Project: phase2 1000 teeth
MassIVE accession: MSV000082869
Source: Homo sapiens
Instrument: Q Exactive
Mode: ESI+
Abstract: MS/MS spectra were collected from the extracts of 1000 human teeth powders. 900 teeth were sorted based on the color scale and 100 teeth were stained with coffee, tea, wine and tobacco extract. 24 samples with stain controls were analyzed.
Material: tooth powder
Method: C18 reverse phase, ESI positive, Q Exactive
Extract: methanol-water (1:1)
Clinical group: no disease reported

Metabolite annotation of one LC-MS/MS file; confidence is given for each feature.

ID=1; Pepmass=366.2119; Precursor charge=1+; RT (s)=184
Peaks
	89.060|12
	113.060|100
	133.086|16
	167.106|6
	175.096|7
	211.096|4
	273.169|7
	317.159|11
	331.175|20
C16H32NO8+; most likely C16H28O8 as [M+NH4]+. No structure assigned.
Peaks:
  331.175 = C16H27O7+ (loss of H2O + NH3)
  317.159 = C15H25O7+ (loss of CH7NO)
  273.169 = C14H25O5+ (loss of C2H7NO3)
  175.096 = C8H15O4+ (loss of C8H17NO4)
  167.106 = C10H15O2+ (loss of C6H17NO6)
  133.086 = C6H13O3+
  113.060 = C6H9O2+
  89.060 = C4H9O2+

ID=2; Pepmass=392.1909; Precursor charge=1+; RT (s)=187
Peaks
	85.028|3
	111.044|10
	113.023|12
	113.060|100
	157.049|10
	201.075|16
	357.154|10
C17H30NO9+; most likely C17H26O9 as [M+NH4]+. No structure assigned. Likely class: Carboxylic acids and derivatives.
Peaks:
  357.154 = C17H25O8+ (loss of H2O + NH3)
  201.075 = C9H13O5+ (loss of C8H17NO4)
  157.049 = C7H9O4+
  113.060 = C6H9O2+
  113.023 = C5H5O3+
  111.044 = C6H7O2+

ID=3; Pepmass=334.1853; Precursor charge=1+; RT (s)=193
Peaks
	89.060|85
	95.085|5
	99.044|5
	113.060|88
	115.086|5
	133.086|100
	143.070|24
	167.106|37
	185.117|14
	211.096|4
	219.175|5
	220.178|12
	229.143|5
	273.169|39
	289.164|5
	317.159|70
The ion is C15H28NO7+.
Peaks:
  317.159 = C15H25O7+ (loss of NH3)
  289.164 = C14H25O6+ (loss of CH3NO)
  273.169 = C14H25O5+ (loss of CH3NO2)
  229.143 = C12H21O4+ (loss of C3H7NO3)
  185.117 = C10H17O3+ (loss of C5H11NO4)
  167.106 = C10H15O2+ (loss of C5H13NO5)
  143.070 = C7H11O3+ (loss of C8H17NO4)
  133.086 = C6H13O3+
  113.060 = C6H9O2+
  99.044 = C5H7O2+
  95.085 = C7H11+
  89.060 = C4H9O2+

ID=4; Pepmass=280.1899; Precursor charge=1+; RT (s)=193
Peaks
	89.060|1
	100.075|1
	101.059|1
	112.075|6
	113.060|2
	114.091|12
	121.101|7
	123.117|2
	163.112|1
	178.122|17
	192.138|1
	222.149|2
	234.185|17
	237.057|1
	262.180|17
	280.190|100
The ion is C16H26NO3+.
Peaks:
  280.190 = precursor
  262.180 = C16H24NO2+ (loss of H2O)
  234.185 = C15H24NO+ (loss of CH2O2)
  222.149 = C13H20NO2+ (loss of C3H6O)
  192.138 = C12H18NO+ (loss of C4H8O2)
  178.122 = C11H16NO+ (loss of C5H10O2)
  163.112 = C11H15O+ (loss of C5H11NO2)
  123.117 = C9H15+ (loss of C7H11NO3)
  121.101 = C9H13+ (loss of C7H13NO3)
  114.091 = C6H12NO+ (loss of C10H14O2)
  113.060 = C6H9O2+ (loss of C10H17NO)
  112.075 = C6H10NO+ (loss of C10H16O2)
  101.059 = C5H9O2+ (loss of C11H17NO)
  100.075 = C5H10NO+ (loss of C11H16O2)

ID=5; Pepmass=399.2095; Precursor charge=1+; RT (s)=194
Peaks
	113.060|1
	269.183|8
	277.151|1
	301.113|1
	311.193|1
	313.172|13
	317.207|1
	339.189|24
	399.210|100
C17H32N2NaO7+; most likely C17H32N2O7 as [M+Na]+. No structure assigned. Likely class: Carboxylic acids and derivatives.
Peaks:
  399.210 = precursor
  339.189 = C15H28N2NaO5+ (loss of C2H4O2)
  313.172 = C13H26N2NaO5+ (loss of C4H6O2)
  311.193 = C14H28N2NaO4+ (loss of C3H4O3)
  269.183 = C12H26N2NaO3+ (loss of C5H6O4)
  113.060 = C6H9O2+

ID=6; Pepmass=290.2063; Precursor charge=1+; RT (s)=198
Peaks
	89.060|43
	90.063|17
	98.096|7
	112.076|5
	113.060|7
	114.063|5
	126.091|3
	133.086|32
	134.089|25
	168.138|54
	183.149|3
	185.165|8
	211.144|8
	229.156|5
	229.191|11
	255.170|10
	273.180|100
The ion is C13H28N3O4+. Likely class: Carboxylic acids and derivatives.
Peaks:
  273.180 = C13H25N2O4+ (loss of NH3)
  255.170 = C13H23N2O3+ (loss of H2O + NH3)
  229.191 = C12H25N2O2+ (loss of CH3NO2)
  229.156 = C11H21N2O3+ (loss of C2H7NO)
  211.144 = C11H19N2O2+ (loss of C2H9NO2)
  185.165 = C10H21N2O+ (loss of C3H7NO3)
  168.138 = C10H18NO+ (loss of C3H10N2O3)
  133.086 = C6H13O3+ (loss of C7H15N3O)
  113.060 = C6H9O2+ (loss of C7H19N3O2)
  112.076 = C6H10NO+ (loss of C7H18N2O3)
  98.096 = C6H12N+ (loss of C7H16N2O4)
  89.060 = C4H9O2+

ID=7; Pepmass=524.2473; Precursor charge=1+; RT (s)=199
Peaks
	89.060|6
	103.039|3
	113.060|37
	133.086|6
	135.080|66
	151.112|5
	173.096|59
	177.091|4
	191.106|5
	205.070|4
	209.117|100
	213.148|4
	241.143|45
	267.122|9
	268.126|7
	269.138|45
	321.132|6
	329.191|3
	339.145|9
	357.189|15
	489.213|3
C26H38NO10+; most likely C26H34O10 as [M+NH4]+. No structure assigned. Likely class: Benzene and substituted derivatives.
Peaks:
  357.189 = C18H29O7+ (loss of C8H9NO3)
  339.145 = C17H23O7+ (loss of C9H15NO3)
  321.132 = C17H21O6+
  269.138 = C14H21O5+
  267.122 = C14H19O5+
  241.143 = C13H21O4+
  209.117 = C12H17O3+
  191.106 = C12H15O2+
  173.096 = C12H13O+
  151.112 = C10H15O+
  135.080 = C9H11O+
  133.086 = C6H13O3+
  113.060 = C6H9O2+
  89.060 = C4H9O2+

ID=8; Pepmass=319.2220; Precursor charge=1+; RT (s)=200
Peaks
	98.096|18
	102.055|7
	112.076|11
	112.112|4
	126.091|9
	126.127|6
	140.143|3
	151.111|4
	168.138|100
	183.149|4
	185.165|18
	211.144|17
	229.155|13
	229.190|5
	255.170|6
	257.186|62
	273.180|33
C15H31N2O5+; most likely C15H30N2O5 as [M+H]+. No structure assigned. Likely class: Carboxylic acids and derivatives.
Peaks:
  273.180 = C13H25N2O4+ (loss of C2H6O)
  257.186 = C13H25N2O3+ (loss of C2H6O2)
  255.170 = C13H23N2O3+ (loss of C2H8O2)
  229.190 = C12H25N2O2+ (loss of C3H6O3)
  229.155 = C11H21N2O3+ (loss of C4H10O2)
  185.165 = C10H21N2O+ (loss of C5H10O4)
  183.149 = C10H19N2O+ (loss of C5H12O4)
  168.138 = C10H18NO+ (loss of C5H13NO4)
  126.127 = C8H16N+ (loss of C7H15NO5)
  126.091 = C7H12NO+ (loss of C8H19NO4)
  112.076 = C6H10NO+
  102.055 = C4H8NO2+
  98.096 = C6H12N+

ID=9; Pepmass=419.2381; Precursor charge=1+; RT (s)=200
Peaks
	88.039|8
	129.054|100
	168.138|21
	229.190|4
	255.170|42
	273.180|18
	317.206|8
C19H35N2O8+; most likely C19H34N2O8 as [M+H]+. No structure assigned.
Peaks:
  317.206 = C15H29N2O5+ (loss of C4H6O3)
  273.180 = C13H25N2O4+ (loss of C6H10O4)
  255.170 = C13H23N2O3+ (loss of C6H12O5)
  168.138 = C10H18NO+
  129.054 = C6H9O3+
  88.039 = C3H6NO2+

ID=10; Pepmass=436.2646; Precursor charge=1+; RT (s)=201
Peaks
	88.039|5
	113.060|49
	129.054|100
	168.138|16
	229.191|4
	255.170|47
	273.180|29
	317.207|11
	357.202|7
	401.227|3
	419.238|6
C19H38N3O8+; most likely C19H34N2O8 as [M+NH4]+. No structure assigned.
Peaks:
  419.238 = C19H35N2O8+ (loss of NH3)
  357.202 = C17H29N2O6+ (loss of C2H9NO2)
  317.207 = C15H29N2O5+ (loss of C4H9NO3)
  273.180 = C13H25N2O4+ (loss of C6H13NO4)
  255.170 = C13H23N2O3+ (loss of C6H15NO5)
  168.138 = C10H18NO+
  129.054 = C6H9O3+
  113.060 = C6H9O2+
  88.039 = C3H6NO2+

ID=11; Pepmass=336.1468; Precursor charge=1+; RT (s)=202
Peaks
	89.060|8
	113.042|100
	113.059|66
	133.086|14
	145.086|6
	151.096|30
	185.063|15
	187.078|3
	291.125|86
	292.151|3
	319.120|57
Best ion formula, uncertain: C14H26NO6S+.
Peaks:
  319.120 = C14H23O6S+ (loss of NH3)
  291.125 = C13H23O5S+ (loss of CH3NO)
  185.063 = C9H13O2S+ (loss of C5H13NO4)
  151.096 = C6H15O4+ (loss of C8H11NO2S)
  145.086 = C7H13O3+ (loss of C7H13NO3S)
  133.086 = C6H13O3+
  113.059 = C6H9O2+
  113.042 = C6H9S+
  89.060 = C4H9O2+

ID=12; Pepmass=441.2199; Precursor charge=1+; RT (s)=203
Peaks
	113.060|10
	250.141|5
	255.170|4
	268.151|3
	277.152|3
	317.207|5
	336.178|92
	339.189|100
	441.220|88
C19H34N2NaO8+; most likely C19H34N2O8 as [M+Na]+. No structure assigned.
Peaks:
  441.220 = precursor
  339.189 = C15H28N2NaO5+ (loss of C4H6O3)
  336.178 = C16H27NNaO5+ (loss of C3H7NO3)
  255.170 = C13H23N2O3+ (loss of C6H11NaO5)
  250.141 = C12H21NNaO3+ (loss of C7H13NO5)
  113.060 = C6H9O2+
